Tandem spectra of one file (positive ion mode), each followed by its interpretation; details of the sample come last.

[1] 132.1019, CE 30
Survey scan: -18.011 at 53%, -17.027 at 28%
    72.0445,52 C3H6NO+
    72.0807,100 C4H10N+
    73.0284,71 C3H5O2+
    90.9032,53
    115.0751,57 C6H11O2+
    122.0201,56
    132.1012,43 C6H14NO2+ precursor
-> The ion is C6H14NO2+. Confidence 1.00. Retention 1323 s.

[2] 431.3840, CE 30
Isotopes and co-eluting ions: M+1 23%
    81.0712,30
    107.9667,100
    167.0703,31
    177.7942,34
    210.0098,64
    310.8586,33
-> Not annotated. Retention 1324 s.

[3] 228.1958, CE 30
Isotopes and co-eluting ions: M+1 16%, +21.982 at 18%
    55.0546,21 C4H7+
    67.0544,31 C5H7+
    69.0699,19 C5H9+
    71.0493,10 C4H7O+
    81.0706,55 C6H9+
    83.0861,47 C6H11+
    85.0656,8 C5H9O+
    91.0551,9 C7H7+
    93.0705,15 C7H9+
    95.0858,98 C7H11+
    97.0641,11 C6H9O+
    97.1015,34 C7H13+
    107.0850,8 C8H11+
    109.1012,61 C8H13+
    119.0855,14 C9H11+
    123.1160,7 C9H15+
    133.1013,17 C10H13+
    135.1175,9 C10H15+
    137.0970,7
    147.1162,10 C11H15+
    151.1485,13 C11H19+
    175.1485,100 C13H19+
    193.1590,70 C13H21O+
    211.1695,23 C13H23O2+
    228.1966,40 C13H26NO2+ precursor
-> The ion is C13H26NO2+. Class: Fatty Acyls. Confidence 1.00. Retention 1324 s.

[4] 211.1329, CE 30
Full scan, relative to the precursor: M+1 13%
    52.0256,3
    52.9729,3
    64.0155,3
    71.0488,5 C4H7O+
    83.0857,3 C6H11+
    95.0858,7 C7H11+
    111.0437,6 C6H7O2+
    123.0804,41 C8H11O+
    125.0959,6 C8H13O+
    141.0906,4 C8H13O2+
    151.1122,6 C10H15O+
    153.0910,34 C9H13O2+
    175.1480,4
    193.1219,5 C12H17O2+
    211.1328,100 C12H19O3+ precursor
-> The ion is C12H19O3+. Confidence 1.00. Retention 1325 s.

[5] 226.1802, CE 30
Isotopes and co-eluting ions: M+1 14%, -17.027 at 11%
    67.0542,22 C5H7+
    69.0698,16 C5H9+
    79.0548,13 C6H7+
    81.0703,64 C6H9+
    83.0861,28 C6H11+
    90.9772,22
    93.0701,19 C7H9+
    93.0816,10
    95.0858,77 C7H11+
    97.0649,18 C6H9O+
    100.0762,9 C5H10NO+
    105.0701,11 C8H9+
    107.0855,42 C8H11+
    111.0807,11 C7H11O+
    117.0700,12 C9H9+
    121.1010,14 C9H13+
    131.0858,28 C10H11+
    149.1326,15 C11H17+
    163.1484,30 C12H19+
    173.1327,91 C13H17+
    180.1748,24 C12H22N+
    191.1426,32 C13H19O+
    198.1872,13
    202.8950,12
    208.1684,14
    209.1540,38 C13H21O2+
    220.9082,23
    226.1803,100 C13H24NO2+ precursor
-> The ion is C13H24NO2+. Confidence 0.98. Retention 1326 s.

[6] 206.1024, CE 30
    61.9723,6
    73.0285,100 C3H5O2+
    88.0762,11 C4H10NO+
    114.0912,9 C6H12NO+
    116.0526,6
    118.9489,7
    160.0971,71 C7H14NO3+
    180.1543,5
    182.9525,5
    192.9853,6
    206.1028,81 C8H16NO5+ precursor
-> Likely formula C8H15NO5 ([M+H]+, ion C8H16NO5+). Class: Carboxylic acids and derivatives. Confidence 0.88. Retention 1327 s.
Structure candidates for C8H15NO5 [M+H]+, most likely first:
- O=COCCN(CCO)CCOC=O (in silico): 0.12
- something else: 0.88

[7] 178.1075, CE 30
    70.0647,8 C4H8N+
    73.0282,46 C3H5O2+
    88.0220,21
    88.0758,13 C4H10NO+
    106.0865,12 C4H12NO2+
    114.0913,13 C6H12NO+
    119.0490,29
    132.1019,57 C6H14NO2+
    160.0971,10 C7H14NO3+
    178.1072,100 C7H16NO4+ precursor
-> The ion is C7H16NO4+. Class: Carboxylic acids and derivatives. Confidence 1.00. Retention 1327 s.
Structure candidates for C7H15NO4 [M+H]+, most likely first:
- 2-[bis(2-hydroxyethyl)amino]ethyl formate, O=COCCN(CCO)CCO: 0.31
- something else: 0.69

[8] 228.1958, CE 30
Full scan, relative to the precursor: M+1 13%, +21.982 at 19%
    55.0546,23 C4H7+
    57.0702,10 C4H9+
    60.0447,11 C2H6NO+
    67.0543,25 C5H7+
    69.0699,17 C5H9+
    71.0492,8 C4H7O+
    81.0703,46 C6H9+
    83.0860,43 C6H11+
    93.0700,8 C7H9+
    95.0858,100 C7H11+
    97.1016,28 C7H13+
    105.0703,6 C8H9+
    109.1012,57 C8H13+
    111.0803,13 C7H11O+
    115.0760,6 C6H11O2+
    119.0853,12 C9H11+
    121.1011,6 C9H13+
    123.1167,7 C9H15+
    133.1014,17 C10H13+
    135.1170,6 C10H15+
    137.0963,9
    147.1167,8 C11H15+
    151.1126,7 C10H15O+
    151.1476,6 C11H19+
    160.0967,7
    175.1484,84 C13H19+
    193.1590,43 C13H21O+
    211.1691,25 C13H23O2+
    228.1964,35 C13H26NO2+ precursor
-> The ion is C13H26NO2+. Class: Fatty Acyls. Confidence 1.00. Retention 1329 s.

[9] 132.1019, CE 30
    72.0811,100 C4H10N+
    73.0284,57 C3H5O2+
    86.0965,61 C5H12N+
    90.9035,65
    115.0751,80 C6H11O2+
    122.0197,59
-> The ion is C6H14NO2+. Confidence 0.99. Retention 1329 s.
Structure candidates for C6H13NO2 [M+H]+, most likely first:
- 5-amino-3-hydroxy-4-methylpentan-2-one, CC(=O)C(O)C(C)CN: 0.05
- ethyl-4-aminobutyrate, CCOC(=O)CCCN: 0.05
- 4-aminobutyl acetate, CC(=O)OCCCCN (in silico): 0.04
- something else: 0.86

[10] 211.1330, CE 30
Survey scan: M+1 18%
    69.0698,3 C5H9+
    71.0492,7 C4H7O+
    81.0704,4 C6H9+
    95.0857,11 C7H11+
    98.1036,4
    111.0440,7 C6H7O2+
    123.0804,51 C8H11O+
    125.0961,4 C8H13O+
    150.9118,4
    151.1117,8 C10H15O+
    153.0912,35 C9H13O2+
    165.1292,6
    193.1224,7 C12H17O2+
    193.1593,4
    209.1544,12
    211.1330,100 C12H19O3+ precursor
-> The ion is C12H19O3+. Confidence 1.00. Retention 1330 s.

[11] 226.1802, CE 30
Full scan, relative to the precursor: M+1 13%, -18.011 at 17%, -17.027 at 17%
    55.0547,12 C4H7+
    67.0544,44 C5H7+
    69.0700,20 C5H9+
    79.0545,15 C6H7+
    81.0703,87 C6H9+
    83.0860,25 C6H11+
    85.0370,9
    90.9771,13
    93.0702,26 C7H9+
    95.0858,79 C7H11+
    97.0651,10 C6H9O+
    97.9060,9
    105.0701,14 C8H9+
    107.0856,49 C8H11+
    111.0799,11 C7H11O+
    121.1011,16 C9H13+
    129.8905,9
    131.0855,44 C10H11+
    133.0448,9
    147.1171,19 C11H15+
    149.1330,26 C11H17+
    163.1482,41 C12H19+
    173.1328,100 C13H17+
    174.9003,9
    180.1763,14
    191.1434,29 C13H19O+
    202.8971,23
    208.1705,15 C13H22NO+
    209.1540,37 C13H21O2+
    220.9070,32
    226.1803,98 C13H24NO2+ precursor
-> The ion is C13H24NO2+. Confidence 0.98. Retention 1331 s.

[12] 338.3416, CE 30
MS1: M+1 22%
    52.0604,4
    55.0546,6 C4H7+
    57.0701,15 C4H9+
    67.0542,6
    69.0698,15 C5H9+
    71.0856,8 C5H11+
    81.0705,10 C6H9+
    83.0858,15 C6H11+
    85.1018,4
    93.0697,4 C7H9+
    95.0858,10 C7H11+
    97.1013,13 C7H13+
    100.0761,5 C5H10NO+
    107.9670,6
    109.1010,7 C8H13+
    111.0804,4
    111.1171,6 C8H15+
    114.0913,6 C6H12NO+
    121.1010,5 C9H13+
    135.1172,5 C10H15+
    139.1120,3
    149.1326,4 C11H17+
    151.1482,4
    203.0348,3
    266.1904,5
    267.1937,13
    303.3054,14 C22H39+
    321.3161,26 C22H41O+
    338.3411,100 C22H44NO+ precursor
-> Level 3: C22H43NO | [M+H]+ | FA 22:1 amide or isomer. Belongs to fatty acid amide. Retention 1332 s.

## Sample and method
MS platform: Thermo Q Exactive Orbitrap
Preparation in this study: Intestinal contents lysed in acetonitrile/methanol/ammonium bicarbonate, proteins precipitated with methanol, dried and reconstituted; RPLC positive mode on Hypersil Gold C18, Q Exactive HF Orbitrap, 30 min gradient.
Run type: pooled QC
Sample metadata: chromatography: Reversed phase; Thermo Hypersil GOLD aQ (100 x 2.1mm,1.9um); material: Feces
Data set: An anaerobic pathogen operates oxidative metabolism to colonize the inflamed intestine
